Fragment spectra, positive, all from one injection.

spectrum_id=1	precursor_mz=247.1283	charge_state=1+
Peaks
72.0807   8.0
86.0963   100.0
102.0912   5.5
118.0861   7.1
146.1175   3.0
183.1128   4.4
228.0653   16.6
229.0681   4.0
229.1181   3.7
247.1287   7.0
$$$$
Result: C10H19N2O5+; most likely C10H18N2O5 as [M+H]+. No structure assigned. Likely class: Carboxylic acids and derivatives. Estimated probability 0.95. RT 0.4 min.
Annotated peaks: 247.1287 C10H19N2O5+ (precursor); 183.1128 C9H15N2O2+ (CH2O2 + H2O lost); 118.0861 C5H12NO2+ (C5H7NO3 lost); 102.0912 C5H12NO+ (C5H7NO4 lost); 86.0963 C5H12N+ (C5H7NO5 lost); 72.0807 C4H10N+ (C6H9NO5 lost)
Ranked candidates for C10H18N2O5 [M+H]+: Ile-Asp, CCC(C)C(N)C(=O)NC(CC(=O)O)C(=O)O: 0.14; Leu-Asp, CC(C)CC(N)C(=O)NC(CC(=O)O)C(=O)O: 0.12; Asp-Ile, CCC(C)C(NC(=O)C(N)CC(=O)O)C(=O)O: 0.03; none of these: 0.71

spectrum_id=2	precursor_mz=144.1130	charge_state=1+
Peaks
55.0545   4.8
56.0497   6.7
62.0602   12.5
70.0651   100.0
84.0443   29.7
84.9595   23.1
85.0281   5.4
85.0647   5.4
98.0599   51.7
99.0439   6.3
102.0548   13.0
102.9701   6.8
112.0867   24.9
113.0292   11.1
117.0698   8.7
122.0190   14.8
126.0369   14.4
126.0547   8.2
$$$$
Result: The ion is C6H14N3O+. Estimated probability 0.96. RT 0.4 min.
Annotated peaks: 112.0867 C5H10N3+ (CH4O lost); 98.0599 C5H8NO+ (CH6N2 lost); 85.0647 C5H9O+ (CH5N3 lost); 84.0443 C4H6NO+ (C2H8N2 lost); 70.0651 C4H8N+ (C2H6N2O lost); 62.0602 C2H8NO+ (C4H6N2 lost); 56.0497 C3H6N+ (C3H8N2O lost); 55.0545 C4H7+ (C2H7N3O lost)

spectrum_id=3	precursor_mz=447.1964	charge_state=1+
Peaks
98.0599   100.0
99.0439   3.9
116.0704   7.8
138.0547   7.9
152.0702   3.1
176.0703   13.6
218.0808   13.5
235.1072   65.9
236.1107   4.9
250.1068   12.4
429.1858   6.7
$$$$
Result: C19H31N2O10+; most likely C19H30N2O10 as [M+H]+. No structure assigned. Estimated probability 0.86. RT 0.5 min.
Annotated peaks: 429.1858 C19H29N2O9+ (H2O lost); 250.1068 C13H16NO4+ (C6H15NO6 lost); 235.1072 C12H15N2O3+; 218.0808 C12H12NO3+; 176.0703 C10H10NO2+; 138.0547 C7H8NO2+; 116.0704 C5H10NO2+; 98.0599 C5H8NO+

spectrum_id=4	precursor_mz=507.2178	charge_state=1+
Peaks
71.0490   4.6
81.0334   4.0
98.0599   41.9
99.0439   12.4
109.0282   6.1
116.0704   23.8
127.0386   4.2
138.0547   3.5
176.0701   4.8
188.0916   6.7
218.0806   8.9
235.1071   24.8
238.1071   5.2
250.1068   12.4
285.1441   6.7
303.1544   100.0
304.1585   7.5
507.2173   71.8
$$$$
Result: C21H35N2O12+; most likely C21H34N2O12 as [M+H]+. No structure assigned. Estimated probability 0.98. RT 0.5 min.
Annotated peaks: 507.2173 C21H35N2O12+ (precursor); 303.1544 C13H23N2O6+; 285.1441 C13H21N2O5+; 250.1068 C13H16NO4+; 238.1071 C12H16NO4+; 235.1071 C12H15N2O3+; 218.0806 C12H12NO3+; 188.0916 C8H14NO4+; 176.0701 C10H10NO2+; 127.0386 C6H7O3+; 116.0704 C5H10NO2+; 109.0282 C6H5O2+; 99.0439 C5H7O2+; 98.0599 C5H8NO+; 81.0334 C5H5O+; 71.0490 C4H7O+
Ranked candidates for C21H34N2O12 [M+H]+: COC1=C(NC(CCC(N)=O)COC2OC(COC(C)=O)C(O)C(O)C2O)CC(O)(CO)CC1=O (in silico): 0.13; none of these: 0.87

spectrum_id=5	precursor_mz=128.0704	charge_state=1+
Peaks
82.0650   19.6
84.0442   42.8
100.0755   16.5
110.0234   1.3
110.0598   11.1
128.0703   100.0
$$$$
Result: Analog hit: 5-aminopentanoate | NCCCCC(=O)O | [M+H-H2O]+ | delta +27.9949 | +CO. 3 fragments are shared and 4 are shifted. Ion formula C6H10NO2+. The scaffold is a hypothesis. RT 0.5 min.
Annotated peaks: 128.0703 C6H10NO2+ (precursor); 110.0598 C6H8NO+ (H2O lost); 100.0755 C5H10NO+ (CO lost); 84.0442 C4H6NO+ (C2H4O lost); 82.0650 C5H8N+ (CH2O2 lost)

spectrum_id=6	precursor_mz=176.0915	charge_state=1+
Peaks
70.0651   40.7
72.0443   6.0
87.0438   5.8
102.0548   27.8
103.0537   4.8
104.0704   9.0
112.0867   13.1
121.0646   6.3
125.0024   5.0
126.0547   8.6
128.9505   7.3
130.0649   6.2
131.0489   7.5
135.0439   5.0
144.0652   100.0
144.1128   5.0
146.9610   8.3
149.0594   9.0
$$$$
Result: C7H14NO4+; most likely C7H13NO4 as [M+H]+. No structure assigned. Estimated probability 0.91. RT 0.6 min.
Annotated peaks: 144.0652 C6H10NO3+ (CH4O lost); 126.0547 C6H8NO2+ (CH6O2 lost); 104.0704 C4H10NO2+ (C3H4O2 lost); 102.0548 C4H8NO2+ (C3H6O2 lost); 87.0438 C4H7O2+ (C3H7NO2 lost); 72.0443 C3H6NO+ (C4H8O3 lost); 70.0651 C4H8N+ (C3H6O4 lost)

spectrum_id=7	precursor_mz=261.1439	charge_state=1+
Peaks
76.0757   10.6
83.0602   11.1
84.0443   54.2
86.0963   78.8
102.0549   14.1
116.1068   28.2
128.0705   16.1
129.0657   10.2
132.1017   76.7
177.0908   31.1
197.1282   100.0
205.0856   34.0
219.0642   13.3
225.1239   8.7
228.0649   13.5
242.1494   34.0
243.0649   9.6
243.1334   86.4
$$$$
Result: C11H21N2O5+; most likely C11H20N2O5 as [M+H]+. No structure assigned. Likely class: Carboxylic acids and derivatives. Estimated probability 0.94. RT 0.6 min.
Annotated peaks: 243.1334 C11H19N2O4+ (H2O lost); 225.1239 C11H17N2O3+ (2 H2O lost); 197.1282 C10H17N2O2+ (CH2O2 + H2O lost); 132.1017 C6H14NO2+ (C5H7NO3 lost); 129.0657 C5H9N2O2+ (C6H12O3 lost); 128.0705 C6H10NO2+ (C5H11NO3 lost); 116.1068 C6H14NO+ (C5H7NO4 lost); 102.0549 C4H8NO2+ (C7H13NO3 lost); 86.0963 C5H12N+ (C6H9NO5 lost); 84.0443 C4H6NO+ (C7H15NO4 lost); 83.0602 C4H7N2+ (C7H14O5 lost); 76.0757 C3H10NO+ (C8H11NO4 lost)
Ranked candidates for C11H20N2O5 [M+H]+: Glu-Leu, CC(C)CC(NC(=O)C(N)CCC(=O)O)C(=O)O: 0.17; glutamylisoleucine, CCC(C)C(NC(=O)C(N)CCC(=O)O)C(=O)O: 0.14; gamma-Glutamylleucine, CC(C)CC(NC(=O)CCC(N)C(=O)O)C(=O)O: 0.05; none of these: 0.64

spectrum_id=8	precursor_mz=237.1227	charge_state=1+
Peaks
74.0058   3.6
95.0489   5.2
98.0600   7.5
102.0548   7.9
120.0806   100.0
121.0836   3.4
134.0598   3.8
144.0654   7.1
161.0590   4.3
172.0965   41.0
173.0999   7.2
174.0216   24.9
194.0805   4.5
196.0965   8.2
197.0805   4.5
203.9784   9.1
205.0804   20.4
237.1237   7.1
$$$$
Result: C12H17N2O3+; most likely C12H16N2O3 as [M+H]+. No structure assigned. Likely class: Carboxylic acids and derivatives. Estimated probability 0.94. RT 0.7 min.
Annotated peaks: 237.1237 C12H17N2O3+ (precursor); 196.0965 C10H14NO3+ (C2H3N lost); 194.0805 C10H12NO3+ (C2H5N lost); 172.0965 C8H14NO3+ (C4H3N lost); 161.0590 C10H9O2+ (C2H8N2O lost); 144.0654 C6H10NO3+ (C6H7N lost); 120.0806 C8H10N+ (C4H7NO3 lost); 102.0548 C4H8NO2+ (C8H9NO lost); 98.0600 C5H8NO+ (C7H9NO2 lost); 95.0489 C6H7O+ (C6H10N2O2 lost)

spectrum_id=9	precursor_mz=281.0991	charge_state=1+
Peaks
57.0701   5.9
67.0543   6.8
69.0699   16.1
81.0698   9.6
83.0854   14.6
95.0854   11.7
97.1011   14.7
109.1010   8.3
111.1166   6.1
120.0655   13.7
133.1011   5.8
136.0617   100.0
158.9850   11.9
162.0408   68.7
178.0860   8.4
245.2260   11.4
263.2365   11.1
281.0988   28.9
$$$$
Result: C10H13N6O4+; most likely C10H12N6O4 as [M+H]+. No structure assigned. Estimated probability 0.91. RT 0.8 min.
Annotated peaks: 281.0988 C10H13N6O4+ (precursor); 162.0408 C6H4N5O+ (C4H9NO3 lost); 136.0617 C5H6N5+ (C5H7NO4 lost); 120.0655 C4H10NO3+ (C6H3N5O lost); 83.0854 C6H11+ (C4H2N6O4 lost); 81.0698 C6H9+; 69.0699 C5H9+; 67.0543 C5H7+; 57.0701 C4H9+
Ranked candidates for C10H12N6O4 [M+H]+: 3-hydroxy-2-(7H-purin-6-ylcarbamoylamino)butanoic acid, CC(O)C(NC(=O)Nc1ncnc2nc[nH]c12)C(=O)O: 0.37; 3-hydroxy-2-(7H-purin-2-ylcarbamoylamino)butanoic acid, CC(O)C(NC(=O)Nc1ncc2[nH]cnc2n1)C(=O)O: 0.06; CC(O)C(NC(=O)Nc1ncnc2[nH]ncc12)C(=O)O: 0.04; none of these: 0.53

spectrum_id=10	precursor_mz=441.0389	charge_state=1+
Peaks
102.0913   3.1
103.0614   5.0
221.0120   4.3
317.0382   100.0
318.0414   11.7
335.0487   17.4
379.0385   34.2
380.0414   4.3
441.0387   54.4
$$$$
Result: Not annotated. RT 1.6 min.

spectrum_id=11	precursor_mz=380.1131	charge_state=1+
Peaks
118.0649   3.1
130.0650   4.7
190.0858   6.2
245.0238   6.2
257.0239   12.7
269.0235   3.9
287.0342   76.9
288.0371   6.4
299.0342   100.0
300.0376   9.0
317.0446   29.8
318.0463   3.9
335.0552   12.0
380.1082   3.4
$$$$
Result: Unknown. RT 1.7 min.

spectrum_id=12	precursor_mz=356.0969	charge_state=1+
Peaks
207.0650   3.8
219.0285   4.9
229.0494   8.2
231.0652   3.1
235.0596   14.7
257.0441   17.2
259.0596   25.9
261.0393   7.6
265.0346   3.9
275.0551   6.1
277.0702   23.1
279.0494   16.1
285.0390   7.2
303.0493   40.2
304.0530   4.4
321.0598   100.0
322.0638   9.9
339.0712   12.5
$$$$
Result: C15H18NO9+; most likely C15H14O9 as [M+NH4]+. No structure assigned. Estimated probability 0.98. RT 2.6 min.
Annotated peaks: 339.0712 C15H15O9+ (NH3 lost); 321.0598 C15H13O8+ (H2O + NH3 lost); 303.0493 C15H11O7+ (2 H2O + NH3 lost); 285.0390 C15H9O6+ (H9NO3 lost); 279.0494 C13H11O7+ (C2H7NO2 lost); 277.0702 C14H13O6+ (CH5NO3 lost); 275.0551 C14H11O6+ (CH7NO3 lost); 261.0393 C13H9O6+ (C2H9NO3 lost); 259.0596 C14H11O5+ (CH7NO4 lost); 257.0441 C14H9O5+ (CH9NO4 lost); 235.0596 C12H11O5+ (C3H7NO4 lost); 229.0494 C13H9O4+ (C2H9NO5 lost); 219.0285 C11H7O5+ (C4H11NO4 lost)

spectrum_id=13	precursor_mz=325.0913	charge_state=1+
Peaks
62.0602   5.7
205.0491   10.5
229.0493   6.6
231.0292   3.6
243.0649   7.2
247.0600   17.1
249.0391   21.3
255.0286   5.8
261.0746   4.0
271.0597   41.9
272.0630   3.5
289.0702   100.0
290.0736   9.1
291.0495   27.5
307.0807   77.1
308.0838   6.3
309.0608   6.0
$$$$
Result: C15H17O8+; most likely C15H16O8 as [M+H]+. No structure assigned. Estimated probability 0.95. RT 2.6 min.
Annotated peaks: 309.0608 C14H13O8+ (CH4 lost); 307.0807 C15H15O7+ (H2O lost); 291.0495 C14H11O7+ (CH6O lost); 289.0702 C15H13O6+ (2 H2O lost); 271.0597 C15H11O5+ (3 H2O lost); 261.0746 C14H13O5+ (CH2O2 + H2O lost); 249.0391 C12H9O6+ (C3H8O2 lost); 247.0600 C13H11O5+ (C2H6O3 lost); 243.0649 C14H11O4+ (CH6O4 lost); 229.0493 C13H9O4+ (C2H8O4 lost); 205.0491 C11H9O4+ (C4H8O4 lost)

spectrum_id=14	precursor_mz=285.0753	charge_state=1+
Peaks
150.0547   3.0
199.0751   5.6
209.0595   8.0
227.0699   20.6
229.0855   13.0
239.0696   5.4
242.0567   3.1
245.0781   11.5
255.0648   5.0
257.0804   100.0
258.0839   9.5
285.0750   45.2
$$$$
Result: The ion is C16H13O5+. Estimated probability 1.00. RT 2.6 min.
Annotated peaks: 285.0750 C16H13O5+ (precursor); 257.0804 C15H13O4+ (CO lost); 255.0648 C15H11O4+ (CH2O lost); 239.0696 C15H11O3+ (CH2O2 lost); 229.0855 C14H13O3+ (C2O2 lost); 227.0699 C14H11O3+ (C2H2O2 lost); 209.0595 C14H9O2+ (C2H4O3 lost); 199.0751 C13H11O2+ (C3H2O3 lost)

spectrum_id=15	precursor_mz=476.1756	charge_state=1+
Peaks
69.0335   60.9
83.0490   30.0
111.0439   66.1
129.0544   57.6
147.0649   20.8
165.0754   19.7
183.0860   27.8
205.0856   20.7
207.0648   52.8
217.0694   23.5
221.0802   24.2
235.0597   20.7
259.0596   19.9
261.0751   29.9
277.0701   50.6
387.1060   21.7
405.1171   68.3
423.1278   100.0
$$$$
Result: C20H30NO12+; most likely C20H26O12 as [M+NH4]+. No structure assigned. Estimated probability 0.96. RT 2.7 min.
Annotated peaks: 423.1278 C20H23O10+ (2 H2O + NH3 lost); 405.1171 C20H21O9+ (H9NO3 lost); 387.1060 C20H19O8+ (H11NO4 lost); 261.0751 C14H13O5+; 259.0596 C14H11O5+; 235.0597 C12H11O5+; 221.0802 C12H13O4+; 217.0694 C9H13O6+; 207.0648 C11H11O4+; 205.0856 C12H13O3+; 183.0860 C6H15O6+; 165.0754 C6H13O5+; 147.0649 C6H11O4+; 129.0544 C6H9O3+; 111.0439 C6H7O2+; 83.0490 C5H7O+; 69.0335 C4H5O+

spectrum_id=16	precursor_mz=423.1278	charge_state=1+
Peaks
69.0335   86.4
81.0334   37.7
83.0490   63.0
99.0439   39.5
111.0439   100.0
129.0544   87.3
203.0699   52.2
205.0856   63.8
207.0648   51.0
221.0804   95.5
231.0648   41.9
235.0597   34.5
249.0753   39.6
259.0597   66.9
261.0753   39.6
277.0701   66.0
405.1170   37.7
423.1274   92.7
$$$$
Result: The ion is C20H23O10+. Estimated probability 0.98. Co-elutes with scan 15, which gives this ion as a fragment: possibly formed in the source. RT 2.7 min.
Annotated peaks: 423.1274 C20H23O10+ (precursor); 405.1170 C20H21O9+ (H2O lost); 277.0701 C14H13O6+ (C6H10O4 lost); 261.0753 C14H13O5+ (C6H10O5 lost); 259.0597 C14H11O5+ (C6H12O5 lost); 249.0753 C13H13O5+ (C7H10O5 lost); 235.0597 C12H11O5+ (C8H12O5 lost); 231.0648 C13H11O4+ (C7H12O6 lost); 221.0804 C12H13O4+; 207.0648 C11H11O4+; 205.0856 C12H13O3+; 203.0699 C12H11O3+; 129.0544 C6H9O3+; 111.0439 C6H7O2+; 99.0439 C5H7O2+; 83.0490 C5H7O+; 81.0334 C5H5O+; 69.0335 C4H5O+

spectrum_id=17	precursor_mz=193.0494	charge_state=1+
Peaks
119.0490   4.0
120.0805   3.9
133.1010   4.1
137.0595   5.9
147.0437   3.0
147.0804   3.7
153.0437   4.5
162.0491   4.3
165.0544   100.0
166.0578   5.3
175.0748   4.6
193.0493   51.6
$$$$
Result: The ion is C10H9O4+. Estimated probability 1.00. RT 2.7 min.
Annotated peaks: 193.0493 C10H9O4+ (precursor); 165.0544 C9H9O3+ (CO lost); 137.0595 C8H9O2+ (C2O2 lost)

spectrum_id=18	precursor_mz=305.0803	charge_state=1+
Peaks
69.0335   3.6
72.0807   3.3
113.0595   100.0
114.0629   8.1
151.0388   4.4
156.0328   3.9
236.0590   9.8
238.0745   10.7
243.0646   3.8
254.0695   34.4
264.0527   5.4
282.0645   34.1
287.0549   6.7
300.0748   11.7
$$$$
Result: Unassigned. RT 2.8 min.

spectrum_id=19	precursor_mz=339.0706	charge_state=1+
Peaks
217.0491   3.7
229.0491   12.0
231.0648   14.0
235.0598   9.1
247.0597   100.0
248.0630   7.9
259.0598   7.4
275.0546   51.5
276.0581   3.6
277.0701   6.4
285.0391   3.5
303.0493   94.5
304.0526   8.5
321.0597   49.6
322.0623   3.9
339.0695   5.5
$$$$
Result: C15H15O9+; most likely C15H14O9 as [M+H]+. No structure assigned. Estimated probability 0.99. RT 2.8 min.
Annotated peaks: 339.0695 C15H15O9+ (precursor); 321.0597 C15H13O8+ (H2O lost); 303.0493 C15H11O7+ (2 H2O lost); 277.0701 C14H13O6+ (CH2O3 lost); 275.0546 C14H11O6+ (CH2O2 + H2O lost); 259.0598 C14H11O5+ (CH4O4 lost); 247.0597 C13H11O5+ (C2H4O4 lost); 235.0598 C12H11O5+ (C3H4O4 lost); 231.0648 C13H11O4+ (C2H4O5 lost); 229.0491 C13H9O4+ (C2H6O5 lost)

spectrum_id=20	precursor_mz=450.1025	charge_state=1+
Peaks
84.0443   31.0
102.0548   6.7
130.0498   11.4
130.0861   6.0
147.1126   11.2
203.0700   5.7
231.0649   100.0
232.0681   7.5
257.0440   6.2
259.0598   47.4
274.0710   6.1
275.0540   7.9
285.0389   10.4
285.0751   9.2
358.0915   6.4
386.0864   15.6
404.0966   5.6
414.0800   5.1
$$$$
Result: The ion is C20H20NO11+. Likely class: Carboxylic acids and derivatives. Estimated probability 0.99. RT 2.8 min.
Annotated peaks: 414.0800 C20H16NO9+ (2 H2O lost); 404.0966 C19H18NO9+ (CH2O2 lost); 386.0864 C19H16NO8+ (CH2O2 + H2O lost); 358.0915 C18H16NO7+ (C2H4O4 lost); 285.0751 C16H13O5+ (C4H7NO6 lost); 285.0389 C15H9O6+ (C5H11NO5 lost); 275.0540 C14H11O6+ (C6H9NO5 lost); 274.0710 C14H12NO5+ (C6H8O6 lost); 259.0598 C14H11O5+ (C6H9NO6 lost); 257.0440 C14H9O5+ (C6H11NO6 lost); 231.0649 C13H11O4+; 203.0700 C12H11O3+; 130.0861 C6H12NO2+; 130.0498 C5H8NO3+; 102.0548 C4H8NO2+; 84.0443 C4H6NO+

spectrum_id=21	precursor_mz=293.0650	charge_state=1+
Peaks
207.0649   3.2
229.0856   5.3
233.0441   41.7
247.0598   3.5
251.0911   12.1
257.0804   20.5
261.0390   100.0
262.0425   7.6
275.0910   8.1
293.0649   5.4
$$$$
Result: C14H13O7+; most likely C14H12O7 as [M+H]+. No structure assigned. Estimated probability 0.91. RT 3.0 min.
Annotated peaks: 293.0649 C14H13O7+ (precursor); 261.0390 C13H9O6+ (CH4O lost); 233.0441 C12H9O5+ (C2H4O2 lost)

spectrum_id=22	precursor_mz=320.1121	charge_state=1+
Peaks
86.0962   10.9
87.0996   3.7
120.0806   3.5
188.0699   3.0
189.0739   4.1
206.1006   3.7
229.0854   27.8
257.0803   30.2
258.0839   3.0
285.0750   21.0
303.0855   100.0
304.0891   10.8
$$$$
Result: The ion is C16H18NO6+. Estimated probability 1.00. RT 3.0 min.
Annotated peaks: 303.0855 C16H15O6+ (NH3 lost); 285.0750 C16H13O5+ (H2O + NH3 lost); 257.0803 C15H13O4+ (CH5NO2 lost); 229.0854 C14H13O3+ (C2H5NO3 lost)

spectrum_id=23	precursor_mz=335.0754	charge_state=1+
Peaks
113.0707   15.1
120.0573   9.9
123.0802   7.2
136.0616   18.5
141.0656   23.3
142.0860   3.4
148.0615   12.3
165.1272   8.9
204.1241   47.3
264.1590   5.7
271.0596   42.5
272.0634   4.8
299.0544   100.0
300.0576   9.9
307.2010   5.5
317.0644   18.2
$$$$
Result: C16H15O8+; most likely C16H14O8 as [M+H]+. No structure assigned. Estimated probability 0.96. RT 3.2 min.
Annotated peaks: 317.0644 C16H13O7+ (H2O lost); 299.0544 C16H11O6+ (2 H2O lost); 271.0596 C15H11O5+ (CH2O2 + H2O lost); 123.0802 C8H11O+

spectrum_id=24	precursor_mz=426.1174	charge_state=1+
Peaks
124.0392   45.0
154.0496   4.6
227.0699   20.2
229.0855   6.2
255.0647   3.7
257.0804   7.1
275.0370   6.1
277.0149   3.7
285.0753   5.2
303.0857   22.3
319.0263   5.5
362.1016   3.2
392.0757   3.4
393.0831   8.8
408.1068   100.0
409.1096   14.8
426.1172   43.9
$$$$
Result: Tentative composition C22H20NO8+. Estimated probability 0.77. RT 3.5 min.
Annotated peaks: 426.1172 C22H20NO8+ (precursor); 408.1068 C22H18NO7+ (H2O lost); 303.0857 C16H15O6+ (C6H5NO2 lost); 285.0753 C16H13O5+ (C6H7NO3 lost); 257.0804 C15H13O4+ (C7H7NO4 lost); 229.0855 C14H13O3+ (C8H7NO5 lost); 227.0699 C14H11O3+ (C8H9NO5 lost); 154.0496 C7H8NO3+; 124.0392 C6H6NO2+

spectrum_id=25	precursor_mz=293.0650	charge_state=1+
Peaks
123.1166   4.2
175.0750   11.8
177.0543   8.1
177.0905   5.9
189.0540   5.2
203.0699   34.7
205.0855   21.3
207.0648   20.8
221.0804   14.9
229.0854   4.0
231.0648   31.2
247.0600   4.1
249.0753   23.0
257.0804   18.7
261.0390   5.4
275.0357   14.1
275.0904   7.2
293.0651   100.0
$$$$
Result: Tentative composition C14H13O7+. Estimated probability 0.65. RT 3.6 min.
Annotated peaks: 293.0651 C14H13O7+ (precursor); 261.0390 C13H9O6+ (CH4O lost); 249.0753 C13H13O5+ (CO2 lost); 247.0600 C13H11O5+ (CH2O2 lost); 231.0648 C13H11O4+ (CH2O3 lost); 221.0804 C12H13O4+ (C2O3 lost); 207.0648 C11H11O4+ (C3H2O3 lost); 205.0855 C12H13O3+ (C2O4 lost); 203.0699 C12H11O3+ (C2H2O4 lost); 189.0540 C11H9O3+ (C3H4O4 lost); 177.0905 C11H13O2+ (C3O5 lost); 177.0543 C10H9O3+ (C4H4O4 lost); 175.0750 C11H11O2+ (C3H2O5 lost)

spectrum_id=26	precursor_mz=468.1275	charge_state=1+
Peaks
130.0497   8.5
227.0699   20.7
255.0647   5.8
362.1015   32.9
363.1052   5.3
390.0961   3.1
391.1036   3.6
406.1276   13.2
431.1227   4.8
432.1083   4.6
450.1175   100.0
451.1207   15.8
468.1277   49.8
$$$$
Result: The ion is C24H22NO9+. Estimated probability 0.96. RT 3.6 min.
Annotated peaks: 468.1277 C24H22NO9+ (precursor); 450.1175 C24H20NO8+ (H2O lost); 432.1083 C24H18NO7+ (2 H2O lost); 406.1276 C23H20NO6+ (CH2O3 lost); 362.1015 C21H16NO5+ (C3H6O4 lost); 255.0647 C15H11O4+; 227.0699 C14H11O3+; 130.0497 C5H8NO3+

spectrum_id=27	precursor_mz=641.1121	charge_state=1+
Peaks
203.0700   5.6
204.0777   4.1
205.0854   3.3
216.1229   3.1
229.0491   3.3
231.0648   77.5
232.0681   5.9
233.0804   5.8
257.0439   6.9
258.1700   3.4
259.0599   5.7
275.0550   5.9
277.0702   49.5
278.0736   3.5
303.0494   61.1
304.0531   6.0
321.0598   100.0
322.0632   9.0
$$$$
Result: The ion is C30H25O16+. Estimated probability 0.94. RT 3.7 min.
Annotated peaks: 321.0598 C15H13O8+; 303.0494 C15H11O7+; 277.0702 C14H13O6+; 275.0550 C14H11O6+; 259.0599 C14H11O5+; 257.0439 C14H9O5+; 233.0804 C13H13O4+; 231.0648 C13H11O4+; 203.0700 C12H11O3+

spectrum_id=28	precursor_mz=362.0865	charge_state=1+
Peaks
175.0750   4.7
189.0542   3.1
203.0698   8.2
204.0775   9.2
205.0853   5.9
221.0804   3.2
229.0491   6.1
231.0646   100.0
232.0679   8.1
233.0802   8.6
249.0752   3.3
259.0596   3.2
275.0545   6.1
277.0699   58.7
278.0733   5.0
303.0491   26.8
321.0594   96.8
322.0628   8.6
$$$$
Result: Tentative composition C17H16NO8+. Estimated probability 0.78. RT 3.8 min.
Annotated peaks: 321.0594 C15H13O8+ (C2H3N lost); 303.0491 C15H11O7+ (C2H5NO lost); 277.0699 C14H13O6+ (C3H3NO2 lost); 275.0545 C14H11O6+ (C3H5NO2 lost); 233.0802 C13H13O4+ (C4H3NO4 lost); 231.0646 C13H11O4+ (C4H5NO4 lost); 229.0491 C13H9O4+ (C4H7NO4 lost); 205.0853 C12H13O3+ (C5H3NO5 lost); 203.0698 C12H11O3+ (C5H5NO5 lost); 175.0750 C11H11O2+ (C6H5NO6 lost)

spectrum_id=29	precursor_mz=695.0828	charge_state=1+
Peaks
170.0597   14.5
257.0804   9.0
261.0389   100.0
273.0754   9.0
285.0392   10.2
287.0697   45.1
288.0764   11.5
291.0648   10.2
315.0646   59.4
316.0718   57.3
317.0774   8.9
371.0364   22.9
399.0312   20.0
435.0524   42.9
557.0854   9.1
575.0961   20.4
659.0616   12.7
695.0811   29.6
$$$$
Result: Level 4: C20H19FN8O19 | [M+H]+. RT 3.9 min.
Annotated peaks: 695.0811 C20H20FN8O19+ (precursor); 659.0616 C20H16FN8O17+ (2 H2O lost); 288.0764 C17H10N3O2+; 261.0389 C13H9O6+; 170.0597 C11H8NO+

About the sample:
Organism: Alternaria
Instrument: Q Exactive
Study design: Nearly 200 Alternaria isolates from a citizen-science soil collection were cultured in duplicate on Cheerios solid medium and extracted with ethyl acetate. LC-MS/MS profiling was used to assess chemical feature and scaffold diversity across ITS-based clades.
Material: fungal culture extract
Extract: ethyl acetate
Method: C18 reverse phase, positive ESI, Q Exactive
Time: 3 weeks
Data set: Chemical and Genetic Fungal Diversity
